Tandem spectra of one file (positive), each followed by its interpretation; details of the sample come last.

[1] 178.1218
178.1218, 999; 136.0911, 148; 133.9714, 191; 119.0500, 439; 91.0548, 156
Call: Composition C11H16NO+; not identified further. RT = 354 s

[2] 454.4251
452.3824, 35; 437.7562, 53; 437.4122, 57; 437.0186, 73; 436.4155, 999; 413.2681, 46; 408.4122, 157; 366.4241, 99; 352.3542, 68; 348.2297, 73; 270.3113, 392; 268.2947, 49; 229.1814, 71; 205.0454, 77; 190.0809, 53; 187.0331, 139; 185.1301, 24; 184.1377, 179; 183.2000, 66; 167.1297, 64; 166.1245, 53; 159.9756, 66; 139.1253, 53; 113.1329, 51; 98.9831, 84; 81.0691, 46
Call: Peaks explained: 436.4155 C28H54NO2+, 113.1329 C8H17+, 81.0691 C6H9+. Composition C28H56NO3+; not identified further. RT = 436 s

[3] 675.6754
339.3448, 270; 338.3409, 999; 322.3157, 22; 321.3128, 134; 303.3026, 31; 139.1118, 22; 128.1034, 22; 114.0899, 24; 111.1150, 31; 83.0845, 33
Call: Composition C44H87N2O2+; not identified further. Likely class: Fatty Acyls. RT = 440 s

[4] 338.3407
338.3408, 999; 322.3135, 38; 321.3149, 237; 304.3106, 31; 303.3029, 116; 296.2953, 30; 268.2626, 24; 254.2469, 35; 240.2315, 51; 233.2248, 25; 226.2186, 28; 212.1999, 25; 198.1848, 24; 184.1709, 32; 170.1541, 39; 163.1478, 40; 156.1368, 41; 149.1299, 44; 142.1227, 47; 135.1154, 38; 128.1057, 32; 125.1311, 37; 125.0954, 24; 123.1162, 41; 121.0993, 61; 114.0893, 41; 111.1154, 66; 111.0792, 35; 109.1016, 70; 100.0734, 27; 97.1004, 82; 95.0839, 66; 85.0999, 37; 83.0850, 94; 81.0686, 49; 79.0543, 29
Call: Ion C22H44NO+, likely [M+H]+ of C22H43NO; structure open. Likely class: Fatty Acyls. RT = 443 s

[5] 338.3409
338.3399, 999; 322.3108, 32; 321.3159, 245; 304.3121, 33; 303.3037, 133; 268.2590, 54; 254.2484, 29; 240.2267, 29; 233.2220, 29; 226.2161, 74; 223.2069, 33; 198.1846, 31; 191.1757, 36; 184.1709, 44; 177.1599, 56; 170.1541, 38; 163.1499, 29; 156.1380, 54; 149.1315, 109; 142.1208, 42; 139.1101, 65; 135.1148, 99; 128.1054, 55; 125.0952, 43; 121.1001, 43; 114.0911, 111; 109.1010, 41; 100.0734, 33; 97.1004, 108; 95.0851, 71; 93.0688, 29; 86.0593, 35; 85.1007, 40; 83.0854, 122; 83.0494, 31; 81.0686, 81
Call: Fragments: 321.3159 C22H41O+, 303.3037 C22H39+, 114.0911 C6H12NO+, 83.0854 C6H11+. Ion C22H44NO+, likely [M+H]+ of C22H43NO; structure open. Likely class: Fatty Acyls. RT = 446 s

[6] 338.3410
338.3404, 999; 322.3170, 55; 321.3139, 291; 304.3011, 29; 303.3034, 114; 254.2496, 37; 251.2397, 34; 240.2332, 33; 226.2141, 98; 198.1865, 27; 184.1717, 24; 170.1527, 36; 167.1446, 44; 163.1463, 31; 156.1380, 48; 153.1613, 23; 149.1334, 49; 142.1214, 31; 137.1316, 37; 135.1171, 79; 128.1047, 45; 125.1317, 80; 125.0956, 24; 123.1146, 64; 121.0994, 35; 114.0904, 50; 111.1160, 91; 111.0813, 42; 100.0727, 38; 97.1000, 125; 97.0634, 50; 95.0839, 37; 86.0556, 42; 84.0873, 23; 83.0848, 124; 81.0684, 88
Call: Ion C22H44NO+, likely [M+H]+ of C22H43NO; structure open. RT = 448 s

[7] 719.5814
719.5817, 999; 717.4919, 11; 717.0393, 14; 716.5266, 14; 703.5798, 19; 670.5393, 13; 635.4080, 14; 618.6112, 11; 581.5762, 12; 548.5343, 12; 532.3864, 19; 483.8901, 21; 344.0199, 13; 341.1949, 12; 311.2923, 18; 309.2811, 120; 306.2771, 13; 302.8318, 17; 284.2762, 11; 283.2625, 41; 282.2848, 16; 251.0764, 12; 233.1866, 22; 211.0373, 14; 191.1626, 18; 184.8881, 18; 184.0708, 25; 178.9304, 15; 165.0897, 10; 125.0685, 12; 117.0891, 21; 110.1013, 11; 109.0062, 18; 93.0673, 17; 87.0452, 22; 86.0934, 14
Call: Not annotated. RT = 461 s

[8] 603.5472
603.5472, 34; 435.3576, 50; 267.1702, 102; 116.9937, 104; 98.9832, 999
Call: Ion C36H76O4P+, likely [M+H]+ of C36H75O4P; structure open. RT = 546 s.
Possible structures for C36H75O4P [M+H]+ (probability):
- 0.45 tridodecyl phosphate, CCCCCCCCCCCCOP(=O)(OCCCCCCCCCCCC)OCCCCCCCCCCCC
- 0.06 tris(2-butyloctyl) phosphate, CCCCCCC(CCCC)COP(=O)(OCC(CCCC)CCCCCC)OCC(CCCC)CCCCCC
- 0.06 tris(10-methylundecyl) phosphate, CC(C)CCCCCCCCCOP(=O)(OCCCCCCCCCC(C)C)OCCCCCCCCCC(C)C
- 0.05 tris(2,6,8-trimethylnonyl) phosphate, CC(C)CC(C)CCCC(C)COP(=O)(OCC(C)CCCC(C)CC(C)C)OCC(C)CCCC(C)CC(C)C
- 0.38 not listed

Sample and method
Acquired on: maXis
Study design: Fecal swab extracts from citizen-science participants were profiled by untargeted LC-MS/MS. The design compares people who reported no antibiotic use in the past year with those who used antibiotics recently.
Method: RP C18 LC-MS/MS positive, maXis qTOF
Run type: blank
Dataset: AMG 500 antibiotics 09222016
Tags: Fecal, American Gut, antibiotic
Accession: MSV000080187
